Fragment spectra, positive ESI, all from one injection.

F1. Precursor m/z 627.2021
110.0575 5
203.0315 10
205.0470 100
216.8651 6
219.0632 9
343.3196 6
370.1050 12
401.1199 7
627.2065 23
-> Unassigned. Observed at 3.2 min.

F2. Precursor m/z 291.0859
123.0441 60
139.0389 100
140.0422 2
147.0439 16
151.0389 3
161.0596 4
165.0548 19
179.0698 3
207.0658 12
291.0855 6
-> epicatechin, C15H14O6, [M+H]+, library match (level 2). SMILES c12cc(O)cc(O)c1CC(O)C(c1ccc(O)c(O)c1)O2 Could also be 3`,4,4`,5,7-Pentahydroxyflavan (Oc1cc(O)c2c(c1)OC(c1ccc(O)c(O)c1)CC2O). (Phenylpropanoids and polyketides > Flavonoids). Observed at 2.4 min.
Annotated peaks: 123.0441 C7H7O2+; 139.0389 C7H7O3+; 147.0439 C9H7O2+; 151.0389 C8H7O3+; 161.0596 C10H9O2+; 165.0548 C9H9O3+; 179.0698 C10H11O3+; 207.0658 C11H11O4+ loss of C4H4O2; 291.0855 precursor

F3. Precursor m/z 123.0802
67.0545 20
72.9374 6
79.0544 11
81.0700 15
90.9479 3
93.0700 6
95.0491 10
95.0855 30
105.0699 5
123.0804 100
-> Ion formula C8H11O+; adduct and structure open. (p = 1.00). Observed at 2.1 min.
Annotated peaks: 67.0545 C5H7+ loss of C3H4O; 79.0544 C6H7+ loss of C2H4O; 81.0700 C6H9+ loss of C2H2O; 93.0700 C7H9+ loss of CH2O; 95.0491 C6H7O+ loss of C2H4; 95.0855 C7H11+ loss of CO; 105.0699 C8H9+ loss of H2O; 123.0804 precursor

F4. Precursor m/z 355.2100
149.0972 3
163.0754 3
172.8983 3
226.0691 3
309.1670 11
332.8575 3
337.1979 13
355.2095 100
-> Not annotated. Observed at 3.2 min.

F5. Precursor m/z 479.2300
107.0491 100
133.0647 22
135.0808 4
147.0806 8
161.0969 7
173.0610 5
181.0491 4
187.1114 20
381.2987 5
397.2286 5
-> No annotation. Observed at 3.3 min.

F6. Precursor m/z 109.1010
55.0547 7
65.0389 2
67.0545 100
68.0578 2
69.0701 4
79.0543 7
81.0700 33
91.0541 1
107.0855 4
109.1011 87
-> Ion formula C8H13+; adduct and structure open. (p = 1.00). Observed at 3.0 min.
Annotated peaks: 55.0547 C4H7+ loss of C4H6; 67.0545 C5H7+ loss of C3H6; 79.0543 C6H7+ loss of C2H6; 81.0700 C6H9+ loss of C2H4; 109.1011 precursor

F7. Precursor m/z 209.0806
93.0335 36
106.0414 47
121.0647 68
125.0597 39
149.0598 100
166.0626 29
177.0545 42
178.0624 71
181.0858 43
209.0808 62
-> Ion formula C11H13O4+; adduct and structure open. (p = 1.00). Observed at 3.4 min.
Annotated peaks: 93.0335 C6H5O+; 106.0414 C7H6O+•; 121.0647 C8H9O+ loss of C3H4O3; 125.0597 C7H9O2+ loss of C4H4O2; 149.0598 C9H9O2+ loss of C2H4O2; 166.0626 C9H10O3+•; 177.0545 C10H9O3+ loss of CH4O; 178.0624 C10H10O3+•; 181.0858 C10H13O3+ loss of CO; 209.0808 precursor

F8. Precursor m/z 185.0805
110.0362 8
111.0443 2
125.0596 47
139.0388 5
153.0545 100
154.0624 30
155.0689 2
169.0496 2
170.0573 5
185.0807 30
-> [M+H]+, C9H12O4, COc1cc(O)cc(OC)c1OC, 3,4,5-Trimethoxyphenol [level 2]. Observed at 3.4 min.
Annotated peaks: 111.0443 C6H7O2+ loss of C3H6O2; 125.0596 C7H9O2+ loss of C2H4O2; 139.0388 C7H7O3+ loss of C2H6O; 153.0545 C8H9O3+ loss of CH4O; 154.0624 C8H10O3+•; 185.0807 precursor

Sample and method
Organism or sample type: Homo sapiens
Instrument: Q Exactive
Sample: method: C18 reverse phase, positive mode, Q Exactive; material: stool; extract: ethanol-water (9:1); time: visit 2; treatment: sleep restriction/sleep loss
Dataset: ONR Primary - Stool
